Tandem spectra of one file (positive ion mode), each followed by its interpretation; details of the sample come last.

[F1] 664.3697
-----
x:98.060; i:77; ann:C5H8NO+
x:100.112; i:1000; ann:C6H14N+
x:120.081; i:113; ann:C8H10N+
x:126.055; i:68; ann:C6H8NO2+
x:248.128; i:83; ann:C14H18NO3+
x:395.196; i:78; ann:C23H27N2O4+
x:468.212; i:171; ann:C25H30N3O6+
x:509.273; i:133
x:537.269; i:478; ann:C29H37N4O6+
x:664.369; i:365; ann:C36H50N5O7+ (precursor)
-----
Ion C36H50N5O7+, likely [M+H]+ of C36H49N5O7; structure open. Confidence 0.93. tR 299 s.
Structure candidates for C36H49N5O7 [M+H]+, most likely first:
10% CCC(C)C(NC)C(=O)N1CCCC1C(=O)NC1C(=O)NC(Cc2ccccc2)C(=O)NC(C(=O)O)Cc2ccc(cc2)OC1C(C)C (in silico)
90% something else

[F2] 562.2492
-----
x:81.070; i:372; ann:C6H9+
x:85.029; i:131; ann:C4H5O2+
x:97.029; i:35
x:99.081; i:158; ann:C6H11O+
x:105.034; i:652; ann:C7H5O+
x:127.039; i:66; ann:C6H7O3+
x:145.049; i:153; ann:C6H9O4+
x:163.060; i:34
x:203.106; i:1000; ann:C13H15O2+
x:221.117; i:172; ann:C13H17O3+
-----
Ion C25H40NO13+, likely [M+NH4]+ of C25H36O13; structure open. Confidence 0.72. tR 303 s.

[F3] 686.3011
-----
x:85.029; i:237; ann:C4H5O2+
x:137.060; i:614; ann:C8H9O2+
x:145.049; i:118; ann:C6H9O4+
x:151.075; i:517; ann:C9H11O2+
x:153.055; i:382; ann:C8H9O3+
x:165.091; i:455; ann:C10H13O2+
x:203.106; i:823; ann:C13H15O2+
x:221.117; i:1000; ann:C13H17O3+
x:327.159; i:726; ann:C20H23O4+
x:345.169; i:711; ann:C20H25O5+
-----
Ion C32H48NO15+, likely [M+NH4]+ of C32H44O15; structure open. Confidence 0.99. tR 314 s.

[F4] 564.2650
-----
x:55.055; i:174; ann:C4H7+
x:83.086; i:1000; ann:C6H11+
x:85.029; i:404; ann:C4H5O2+
x:101.097; i:179; ann:C6H13O+
x:105.034; i:285; ann:C7H5O+
x:123.044; i:554; ann:C7H7O2+
x:127.039; i:146; ann:C6H7O3+
x:145.049; i:320; ann:C6H9O4+
x:205.122; i:823; ann:C13H17O2+
x:223.133; i:587; ann:C13H19O3+
-----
Ion C25H42NO13+, likely [M+NH4]+ of C25H38O13; structure open. Confidence 0.99. tR 313 s.

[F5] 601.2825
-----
x:97.029; i:50; ann:C5H5O2+
x:201.037; i:122; ann:C6H10NaO6+
x:257.063; i:52; ann:C9H14NaO7+
x:319.100; i:161; ann:C11H20NaO9+
x:347.094; i:153; ann:C12H20NaO10+
x:363.087; i:193
x:365.105; i:683; ann:C12H22NaO11+
x:541.259; i:49
x:583.271; i:152; ann:C27H44NaO12+ (H2O lost)
x:601.283; i:1000; ann:C27H46NaO13+ (precursor)
-----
Ion C27H46NaO13+, likely [M+Na]+ of C27H46O13; structure open. Confidence 0.96. tR 298 s.

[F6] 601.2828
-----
x:185.042; i:40; ann:C6H10NaO5+
x:201.037; i:81; ann:C6H10NaO6+
x:305.084; i:34
x:319.100; i:42; ann:C11H20NaO9+
x:347.094; i:119; ann:C12H20NaO10+
x:363.089; i:342; ann:C12H20NaO11+
x:365.105; i:1000; ann:C12H22NaO11+
x:501.230; i:63; ann:C22H38NaO11+
x:583.272; i:240; ann:C27H44NaO12+ (H2O lost)
x:601.283; i:473; ann:C27H46NaO13+ (precursor)
-----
Ion C27H46NaO13+, likely [M+Na]+ of C27H46O13; structure open. Confidence 0.99. tR 302 s.

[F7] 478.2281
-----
x:57.034; i:312; ann:C3H5O+
x:73.029; i:872; ann:C3H5O2+
x:85.029; i:476; ann:C4H5O2+
x:97.029; i:808; ann:C5H5O2+
x:115.039; i:1000; ann:C5H7O3+
x:121.101; i:821; ann:C9H13+
x:127.039; i:296; ann:C6H7O3+
x:133.050; i:216; ann:C5H9O4+
x:145.049; i:389; ann:C6H9O4+
x:167.108; i:207; ann:C10H15O2+
-----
Ion C21H36NO11+, likely [M+NH4]+ of C21H32O11; structure open. Confidence 0.97. tR 316 s.
Structure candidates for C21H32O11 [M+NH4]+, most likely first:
21% CC1(C)C2CC=C(C(=O)OC3OC(COC4OCC(O)C(O)C4O)C(O)C(O)C3O)C1C2
9% C=C(C)C1CC=C(C(=O)OC2OC(COC3OCC(O)C(O)C3O)C(O)C(O)C2O)CC1
70% something else

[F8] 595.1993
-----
x:271.093; i:138; ann:C14H16NaO4+
x:287.054; i:30
x:347.094; i:1000; ann:C12H20NaO10+
x:595.199; i:696; ann:C26H36NaO14+ (precursor)
-----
Ion C26H36NaO14+, likely [M+Na]+ of C26H36O14; structure open. Confidence 0.99. tR 320 s.
Structure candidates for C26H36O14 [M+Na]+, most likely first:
10% omubioside, CC1(C)C=Cc2c(ccc(CCC(=O)O)c2OC2OC(COC3OC(CO)C(O)C(O)C3O)C(O)C(O)C2O)O1
90% something else

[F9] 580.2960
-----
x:85.029; i:383; ann:C4H5O2+
x:97.029; i:263; ann:C5H5O2+
x:119.086; i:138; ann:C9H11+
x:127.039; i:158; ann:C6H7O3+
x:145.049; i:322; ann:C6H9O4+
x:161.132; i:514; ann:C12H17+
x:185.133; i:198; ann:C14H17+
x:203.143; i:482; ann:C14H19O+
x:203.180; i:206; ann:C15H23+
x:221.153; i:1000; ann:C14H21O2+
-----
Ion C26H46NO13+, likely [M+NH4]+ of C26H42O13; structure open. Confidence 0.99. tR 324 s.

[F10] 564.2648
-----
x:83.086; i:604; ann:C6H11+
x:85.029; i:391; ann:C4H5O2+
x:101.096; i:1000; ann:C6H13O+
x:105.034; i:308; ann:C7H5O+
x:123.044; i:229; ann:C7H7O2+
x:127.039; i:136; ann:C6H7O3+
x:145.050; i:260; ann:C6H9O4+
x:163.060; i:122; ann:C6H11O5+
x:205.122; i:634; ann:C13H17O2+
x:223.132; i:388; ann:C13H19O3+
-----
Ion C25H42NO13+, likely [M+NH4]+ of C25H38O13; structure open. Confidence 1.00. tR 309 s.

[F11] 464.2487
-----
x:73.029; i:398; ann:C3H5O2+
x:85.029; i:318; ann:C4H5O2+
x:93.070; i:677; ann:C7H9+
x:97.029; i:240; ann:C5H5O2+
x:107.086; i:900; ann:C8H11+
x:115.039; i:295; ann:C5H7O3+
x:127.039; i:182; ann:C6H7O3+
x:133.049; i:340; ann:C5H9O4+
x:135.117; i:1000; ann:C10H15+
x:145.049; i:343; ann:C6H9O4+
-----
[M+NH4]+ of C21H34O10: CC1(C)C2CC=C(COC3OC(COC4OCC(O)(CO)C4O)C(O)C(O)C3O)C1C2, or an isomer much like it. Class: Prenol lipids. Confidence 0.96. tR 315 s.
Structure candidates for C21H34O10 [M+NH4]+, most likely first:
9% CC1(C)C2CC=C(COC3OC(COC4OC(CO)C(O)C4O)C(O)C(O)C3O)C1C2
9% CC1(C)C2CC=C(COC3OC(COC4OCC(O)(CO)C4O)C(O)C(O)C3O)C1C2
8% CC1(C)C2C=C(COC3OC(COC4OCC(O)(CO)C4O)C(O)C(O)C3O)CC1C2
5% CC1(C)C2CC=C(COC3OC(COC4OCC(O)C(O)C4O)C(O)C(O)C3O)C1C2
69% something else

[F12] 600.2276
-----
x:85.029; i:147; ann:C4H5O2+
x:91.055; i:1000; ann:C7H7+
x:97.029; i:102; ann:C5H5O2+
x:127.039; i:62; ann:C6H7O3+
x:145.049; i:110; ann:C6H9O4+
x:151.039; i:59; ann:C8H7O3+
x:181.049; i:37
x:259.097; i:97; ann:C15H15O4+
-----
Ion C27H38NO14+, likely [M+NH4]+ of C27H34O14; structure open. Confidence 0.99. tR 315 s.

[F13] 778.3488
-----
x:85.029; i:652; ann:C4H5O2+
x:93.070; i:394; ann:C7H9+
x:105.034; i:189; ann:C7H5O+
x:107.086; i:532; ann:C8H11+
x:127.039; i:322; ann:C6H7O3+
x:135.117; i:1000; ann:C10H15+
x:145.049; i:967; ann:C6H9O4+
x:163.060; i:478; ann:C6H11O5+
x:257.153; i:168; ann:C17H21O2+
x:325.112; i:229; ann:C12H21O10+
-----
Ion C35H56NO18+, likely [M+NH4]+ of C35H52O18; structure open. Confidence 0.95. tR 329 s.

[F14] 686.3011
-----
x:85.029; i:27
x:107.049; i:96; ann:C7H7O+
x:163.075; i:1000; ann:C10H11O2+
x:203.106; i:183; ann:C13H15O2+
x:327.159; i:240; ann:C20H23O4+
-----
Ion C32H48NO15+, likely [M+NH4]+ of C32H44O15; structure open. Confidence 0.99. tR 317 s.
Structure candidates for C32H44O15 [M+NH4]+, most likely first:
10% CC=Cc1ccc(OC(C)C(OC2OC(CO)C(O)C(O)C2O)c2ccc(OC3OC(CO)C(O)C(O)C3O)c(OC)c2)c(OC)c1 (in silico)
90% something else

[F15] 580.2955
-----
x:85.029; i:251; ann:C4H5O2+
x:97.029; i:149; ann:C5H5O2+
x:127.039; i:109; ann:C6H7O3+
x:145.049; i:321; ann:C6H9O4+
x:147.080; i:117; ann:C10H11O+
x:161.132; i:475; ann:C12H17+
x:185.132; i:165; ann:C14H17+
x:203.143; i:543; ann:C14H19O+
x:203.179; i:131; ann:C15H23+
x:221.153; i:1000; ann:C14H21O2+
-----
Ion C26H46NO13+, likely [M+NH4]+ of C26H42O13; structure open. Confidence 0.99. tR 323 s.

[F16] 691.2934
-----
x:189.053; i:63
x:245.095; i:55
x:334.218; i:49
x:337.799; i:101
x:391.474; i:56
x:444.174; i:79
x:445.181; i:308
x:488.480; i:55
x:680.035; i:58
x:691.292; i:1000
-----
Unassigned. tR 322 s.

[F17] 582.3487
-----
x:85.029; i:378; ann:C4H5O2+
x:85.065; i:257; ann:C5H9O+
x:109.102; i:165; ann:C8H13+
x:127.039; i:166; ann:C6H7O3+
x:145.049; i:329; ann:C6H9O4+
x:149.132; i:257; ann:C11H17+
x:167.143; i:185; ann:C11H19O+
x:205.195; i:686; ann:C15H25+
x:223.205; i:878; ann:C15H27O+
x:241.216; i:1000; ann:C15H29O2+
-----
Ion C27H52NO12+, likely [M+NH4]+ of C27H48O12; structure open. Confidence 0.98. tR 325 s.

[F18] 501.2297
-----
x:363.089; i:1000; ann:C12H20NaO11+
x:365.105; i:444; ann:C12H22NaO11+
x:501.230; i:878; ann:C22H38NaO11+ (precursor)
-----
Ion C22H38NaO11+, likely [M+Na]+ of C22H38O11; structure open. Confidence 0.99. tR 305 s.
Structure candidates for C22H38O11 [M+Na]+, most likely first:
15% C=CC(C)(CCC=C(C)C)OC1OC(COC2OC(CO)C(O)C(O)C2O)C(O)C(O)C1O (in silico)
7% C=CC(C)(CCC=C(C)C)OC1OC(CO)C(OC2OC(CO)C(O)C(O)C2O)C(O)C1O
5% Jasminoside N, CC(C)=CCCC(C)=CCOC1OC(COC2OC(CO)C(O)C(O)C2O)C(O)C(O)C1O
73% something else

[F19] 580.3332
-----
x:85.029; i:272; ann:C4H5O2+
x:95.086; i:266; ann:C7H11+
x:107.086; i:179; ann:C8H11+
x:135.117; i:190; ann:C10H15+
x:145.050; i:247; ann:C6H9O4+
x:163.148; i:213; ann:C12H19+
x:203.179; i:1000; ann:C15H23+
x:221.190; i:455; ann:C15H25O+
x:237.184; i:135; ann:C15H25O2+
x:239.200; i:516; ann:C15H27O2+
-----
Ion C27H50NO12+, likely [M+NH4]+ of C27H46O12; structure open. Confidence 0.95. tR 328 s.

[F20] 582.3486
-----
x:85.029; i:327; ann:C4H5O2+
x:85.065; i:238; ann:C5H9O+
x:97.029; i:259; ann:C5H5O2+
x:127.039; i:190; ann:C6H7O3+
x:145.049; i:297; ann:C6H9O4+
x:167.144; i:149
x:205.195; i:481; ann:C15H25+
x:223.170; i:156; ann:C14H23O2+
x:223.205; i:648; ann:C15H27O+
x:241.216; i:1000; ann:C15H29O2+
-----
Ion C27H52NO12+, likely [M+NH4]+ of C27H48O12; structure open. Confidence 0.96. tR 327 s.

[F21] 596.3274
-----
x:85.029; i:283; ann:C4H5O2+
x:127.039; i:127; ann:C6H7O3+
x:145.049; i:304; ann:C6H9O4+
x:147.117; i:449; ann:C11H15+
x:159.117; i:140; ann:C12H15+
x:161.132; i:106; ann:C12H17+
x:163.060; i:154; ann:C6H11O5+
x:201.163; i:215; ann:C15H21+
x:203.179; i:1000; ann:C15H23+
x:220.182; i:170; ann:C15H24O+•
-----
Ion C27H50NO13+, likely [M+NH4]+ of C27H46O13; structure open. Confidence 0.93. tR 301 s.

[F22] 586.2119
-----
x:81.047; i:64
x:91.055; i:1000; ann:C7H7+
x:127.039; i:87; ann:C6H7O3+
x:145.050; i:127; ann:C6H9O4+
x:163.039; i:150; ann:C9H7O3+
x:164.042; i:73
x:365.108; i:86; ann:C14H21O11+
x:394.075; i:76
-----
Ion C26H36NO14+, likely [M+NH4]+ of C26H32O14; structure open. Confidence 0.94. tR 312 s.

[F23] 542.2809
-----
x:55.055; i:118; ann:C4H7+
x:83.050; i:339; ann:C5H7O+
x:83.086; i:479; ann:C6H11+
x:85.029; i:258; ann:C4H5O2+
x:101.060; i:1000; ann:C5H9O2+
x:101.096; i:255; ann:C6H13O+
x:127.039; i:79; ann:C6H7O3+
x:145.049; i:172; ann:C6H9O4+
x:183.138; i:480; ann:C11H19O2+
x:201.148; i:653; ann:C11H21O3+
-----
Ion C23H44NO13+, likely [M+NH4]+ of C23H40O13; structure open. Confidence 0.98. tR 302 s.

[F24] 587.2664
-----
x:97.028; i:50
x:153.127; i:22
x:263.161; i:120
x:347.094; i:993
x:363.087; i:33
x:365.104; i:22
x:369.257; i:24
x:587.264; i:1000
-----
No annotation. tR 330 s.

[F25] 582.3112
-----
x:85.029; i:322; ann:C4H5O2+
x:97.029; i:130; ann:C5H5O2+
x:109.102; i:112; ann:C8H13+
x:127.039; i:133; ann:C6H7O3+
x:145.050; i:294; ann:C6H9O4+
x:163.060; i:101; ann:C6H11O5+
x:187.148; i:259; ann:C14H19+
x:205.159; i:338; ann:C14H21O+
x:205.195; i:97; ann:C15H25+
x:223.169; i:1000; ann:C14H23O2+
-----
Ion C26H48NO13+, likely [M+NH4]+ of C26H44O13; structure open. Confidence 0.99. tR 315 s.

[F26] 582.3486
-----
x:85.029; i:204; ann:C4H5O2+
x:85.065; i:139; ann:C5H9O+
x:123.117; i:102; ann:C9H15+
x:127.039; i:98; ann:C6H7O3+
x:145.049; i:210; ann:C6H9O4+
x:149.132; i:139; ann:C11H17+
x:167.143; i:175; ann:C11H19O+
x:205.195; i:504; ann:C15H25+
x:223.205; i:750; ann:C15H27O+
x:241.216; i:1000; ann:C15H29O2+
-----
Ion C27H52NO12+, likely [M+NH4]+ of C27H48O12; structure open. Confidence 0.98. tR 324 s.

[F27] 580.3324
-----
x:85.029; i:142; ann:C4H5O2+
x:97.029; i:266; ann:C5H5O2+
x:127.039; i:87; ann:C6H7O3+
x:145.050; i:188; ann:C6H9O4+
x:147.117; i:140; ann:C11H15+
x:161.132; i:116; ann:C12H17+
x:203.143; i:81; ann:C14H19O+
x:203.179; i:1000; ann:C15H23+
x:221.153; i:184; ann:C14H21O2+
x:221.189; i:198
-----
Ion C27H50NO12+, likely [M+NH4]+ of C27H46O12; structure open. Confidence 0.96. tR 322 s.

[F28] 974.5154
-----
x:81.070; i:1000; ann:C6H9+
x:85.029; i:463; ann:C4H5O2+
x:95.086; i:99; ann:C7H11+
x:97.029; i:99; ann:C5H5O2+
x:127.039; i:130; ann:C6H7O3+
x:137.132; i:810; ann:C10H17+
x:145.049; i:855; ann:C6H9O4+
x:163.060; i:462; ann:C6H11O5+
x:325.113; i:335; ann:C12H21O10+
x:874.948; i:82
-----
Ion C44H80NO22+, likely [2M+NH4]+ of C22H38O11; structure open. Another ion of the same compound would help confirm this. Confidence 0.91. tR 305 s.

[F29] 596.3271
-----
x:85.029; i:288; ann:C4H5O2+
x:145.049; i:259; ann:C6H9O4+
x:159.117; i:255; ann:C12H15+
x:163.112; i:247; ann:C11H15O+
x:177.164; i:715; ann:C13H21+
x:201.164; i:382; ann:C15H21+
x:203.179; i:523; ann:C15H23+
x:219.174; i:665; ann:C15H23O+
x:237.185; i:953; ann:C15H25O2+
x:255.195; i:1000; ann:C15H27O3+
-----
Ion C27H50NO13+, likely [M+NH4]+ of C27H46O13; structure open. Confidence 0.97. tR 307 s.

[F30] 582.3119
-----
x:85.029; i:359; ann:C4H5O2+
x:95.086; i:117; ann:C7H11+
x:97.029; i:80; ann:C5H5O2+
x:109.101; i:126; ann:C8H13+
x:127.039; i:142; ann:C6H7O3+
x:145.049; i:292; ann:C6H9O4+
x:163.148; i:94; ann:C12H19+
x:187.148; i:295; ann:C14H19+
x:205.158; i:317; ann:C14H21O+
x:223.169; i:1000; ann:C14H23O2+
-----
Ion C26H48NO13+, likely [M+NH4]+ of C26H44O13; structure open. Confidence 0.98. tR 329 s.

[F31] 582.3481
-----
x:85.029; i:337; ann:C4H5O2+
x:123.117; i:268; ann:C9H15+
x:127.039; i:183; ann:C6H7O3+
x:135.117; i:74; ann:C10H15+
x:145.049; i:644; ann:C6H9O4+
x:149.132; i:317; ann:C11H17+
x:163.060; i:378; ann:C6H11O5+
x:205.195; i:1000; ann:C15H25+
x:223.169; i:114; ann:C14H23O2+
x:325.112; i:348; ann:C12H21O10+
-----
Ion C27H52NO12+, likely [M+NH4]+ of C27H48O12; structure open. Confidence 1.00. tR 312 s.
Structure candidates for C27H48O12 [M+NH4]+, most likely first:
39% Dendronobiloside a, CC(C)C1CCC2(C)C(COC3OC(CO)C(O)C(O)C3O)CCC2C1COC1OC(CO)C(O)C(O)C1O
61% something else

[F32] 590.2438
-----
x:69.034; i:21
x:85.029; i:353; ann:C4H5O2+
x:91.039; i:26
x:97.029; i:88; ann:C5H5O2+
x:105.034; i:1000; ann:C7H5O+
x:109.028; i:22
x:127.039; i:146; ann:C6H7O3+
x:145.049; i:337; ann:C6H9O4+
x:163.060; i:76; ann:C6H11O5+
x:231.101; i:397; ann:C14H15O3+
-----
Ion C26H40NO14+, likely [M+NH4]+ of C26H36O14; structure open. Confidence 0.97. tR 320 s.

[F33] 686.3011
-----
x:107.049; i:113; ann:C7H7O+
x:137.060; i:98; ann:C8H9O2+
x:151.075; i:107; ann:C9H11O2+
x:153.055; i:97; ann:C8H9O3+
x:163.075; i:1000; ann:C10H11O2+
x:165.091; i:62; ann:C10H13O2+
x:203.106; i:327; ann:C13H15O2+
x:221.117; i:102; ann:C13H17O3+
x:327.158; i:337; ann:C20H23O4+
x:345.169; i:65; ann:C20H25O5+
-----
Ion C32H48NO15+, likely [M+NH4]+ of C32H44O15; structure open. Confidence 0.96. tR 315 s.
Structure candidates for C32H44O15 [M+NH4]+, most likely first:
10% CC=Cc1ccc(OC(C)C(OC2OC(CO)C(O)C(O)C2O)c2ccc(OC3OC(CO)C(O)C(O)C3O)c(OC)c2)c(OC)c1 (in silico)
90% something else

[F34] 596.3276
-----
x:85.029; i:262; ann:C4H5O2+
x:127.039; i:109; ann:C6H7O3+
x:145.049; i:331; ann:C6H9O4+
x:147.117; i:397; ann:C11H15+
x:159.117; i:141; ann:C12H15+
x:161.132; i:120; ann:C12H17+
x:163.060; i:127; ann:C6H11O5+
x:201.163; i:218; ann:C15H21+
x:203.179; i:1000; ann:C15H23+
x:220.182; i:171; ann:C15H24O+•
-----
Ion C27H50NO13+, likely [M+NH4]+ of C27H46O13; structure open. Confidence 0.93. tR 302 s.

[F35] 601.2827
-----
x:201.036; i:33
x:277.142; i:39
x:305.086; i:40; ann:C12H17O9+
x:347.093; i:57
x:363.087; i:68
x:365.105; i:1000; ann:C12H22NaO11+
x:420.714; i:32
x:471.116; i:49
x:583.271; i:247; ann:C27H44NaO12+ (H2O lost)
x:601.282; i:598; ann:C27H46NaO13+ (precursor)
-----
Ion C27H46NaO13+, likely [M+Na]+ of C27H46O13; structure open. Confidence 0.97. tR 303 s.

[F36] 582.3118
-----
x:85.029; i:319; ann:C4H5O2+
x:123.117; i:207; ann:C9H15+
x:127.039; i:185; ann:C6H7O3+
x:145.049; i:643; ann:C6H9O4+
x:149.132; i:234; ann:C11H17+
x:163.060; i:414; ann:C6H11O5+
x:205.159; i:177; ann:C14H21O+
x:205.195; i:1000; ann:C15H25+
x:223.169; i:654; ann:C14H23O2+
x:325.112; i:590; ann:C12H21O10+
-----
Ion C26H48NO13+, likely [M+NH4]+ of C26H44O13; structure open. Confidence 0.95. tR 313 s.

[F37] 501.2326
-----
x:105.019; i:51; ann:C3H5O4+
x:127.039; i:34
x:161.096; i:80; ann:C11H13O+
x:177.127; i:26
x:189.164; i:69; ann:C14H21+
x:217.158; i:656; ann:C15H21O+
x:235.169; i:1000; ann:C15H23O2+
x:253.180; i:346; ann:C15H25O3+
x:363.091; i:33
x:501.231; i:42; ann:C24H37O11+ (precursor)
-----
Ion C24H37O11+, likely [M+H]+ of C24H36O11; structure open. Confidence 0.92. tR 309 s.

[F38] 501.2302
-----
x:363.089; i:1000; ann:C12H20NaO11+
x:365.105; i:467; ann:C12H22NaO11+
x:501.230; i:808; ann:C22H38NaO11+ (precursor)
-----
Ion C22H38NaO11+, likely [M+Na]+ of C22H38O11; structure open. Confidence 0.99. tR 304 s.
Structure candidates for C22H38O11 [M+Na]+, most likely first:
15% C=CC(C)(CCC=C(C)C)OC1OC(COC2OC(CO)C(O)C(O)C2O)C(O)C(O)C1O (in silico)
7% C=CC(C)(CCC=C(C)C)OC1OC(CO)C(OC2OC(CO)C(O)C(O)C2O)C(O)C1O
5% Jasminoside N, CC(C)=CCCC(C)=CCOC1OC(COC2OC(CO)C(O)C(O)C2O)C(O)C(O)C1O
73% something else

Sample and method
Species: Gardenia jasminoides
Instrument: Orbitrap Fusion
Setting: botanical garden, adult live plants
Material: flower
Title: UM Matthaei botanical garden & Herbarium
Tags: Plant peptides
Accession: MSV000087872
